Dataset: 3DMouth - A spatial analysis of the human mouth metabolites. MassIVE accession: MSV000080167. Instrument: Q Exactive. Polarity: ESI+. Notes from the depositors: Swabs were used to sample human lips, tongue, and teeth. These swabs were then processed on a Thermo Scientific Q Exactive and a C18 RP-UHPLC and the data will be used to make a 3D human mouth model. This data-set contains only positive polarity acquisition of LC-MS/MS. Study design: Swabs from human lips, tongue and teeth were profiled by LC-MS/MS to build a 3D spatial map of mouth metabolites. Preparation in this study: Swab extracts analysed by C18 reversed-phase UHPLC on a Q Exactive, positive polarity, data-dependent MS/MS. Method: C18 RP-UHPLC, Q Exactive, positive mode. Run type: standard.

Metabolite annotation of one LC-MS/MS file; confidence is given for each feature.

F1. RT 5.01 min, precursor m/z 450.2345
83.0503 29
111.0456 97 C6H7O2+
127.0768 28
155.0724 999 C8H11O3+
156.0756 77
173.0834 219
217.1073 160 C10H17O5+
261.1368 25
389.1809 107 C18H29O9+ (C2H7NO lost)
433.2068 908 C20H33O10+ (NH3 lost)
434.2096 310
Result: Ion formula C20H36NO10+; adduct and structure open. Likely class: Carboxylic acids and derivatives. Estimated probability 0.99.

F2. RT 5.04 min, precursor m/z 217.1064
81.0711 35
83.0497 157 C5H7O+ (C5H10O4 lost)
85.0662 58 C5H9O+ (C5H8O4 lost)
89.0602 90 C4H9O2+ (C6H8O3 lost)
101.0602 113 C5H9O2+ (C5H8O3 lost)
111.0456 456 C6H7O2+ (C4H10O3 lost)
112.0488 34
126.1291 36
127.0768 53 C7H11O2+ (C3H6O3 lost)
129.0547 195 C6H9O3+ (C4H8O2 lost)
155.0702 999 C8H11O3+ (C2H6O2 lost)
156.0739 97
172.1355 105
172.9537 62
173.0808 574 C8H13O4+ (C2H4O lost)
174.0868 59
199.0963 84 C10H15O4+ (H2O lost)
217.1062 920 C10H17O5+ (precursor)
Result: Ion formula C10H17O5+; adduct and structure open. Estimated probability 0.99.

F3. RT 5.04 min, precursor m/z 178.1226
81.0713 16
88.0228 23
91.0557 135 C7H7+ (C4H9NO lost)
95.0871 26 C7H11+ (C4H5NO lost)
109.1027 19 C8H13+ (C3H3NO lost)
119.0494 448 C8H7O+ (C3H9N lost)
120.0541 53
121.0662 23 C8H9O+ (C3H7N lost)
121.1023 9
123.0820 20 C8H11O+ (C3H5N lost)
137.0977 16
155.9748 29
161.1338 15
172.9528 42
178.1226 999 C11H16NO+ (precursor)
Result: Ion formula C11H16NO+; adduct and structure open. Estimated probability 1.00.

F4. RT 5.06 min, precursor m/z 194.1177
89.0602 47
95.0866 11
107.0495 31 C7H7O+ (C4H9NO lost)
109.1024 11
109.9603 28
113.9640 26
131.9758 16
133.0874 11
135.0441 519 C8H7O2+ (C3H9N lost)
136.0475 48
166.0877 12
194.1175 999 C11H16NO2+ (precursor)
Result: Ion formula C11H16NO2+; adduct and structure open. Estimated probability 0.99.

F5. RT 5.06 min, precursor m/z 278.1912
80.9484 106
84.0823 88 C5H10N+ (C15H14 lost)
91.0547 325 C7H7+ (C13H17N lost)
105.0703 298 C8H9+ (C12H15N lost)
117.0700 259 C9H9+ (C11H15N lost)
149.0234 300
155.0722 52
155.0876 72 C12H11+ (C8H13N lost)
173.0832 72
179.0876 52 C14H11+ (C6H13N lost)
191.0854 148 C15H11+ (C5H13N lost)
192.0923 32
205.1045 70
213.9259 61
218.1118 62
233.1321 442 C18H17+ (C2H7N lost)
234.1356 101
278.1899 999 C20H24N+ (precursor)
Result: Ion formula C20H24N+; adduct and structure open. Estimated probability 1.00.
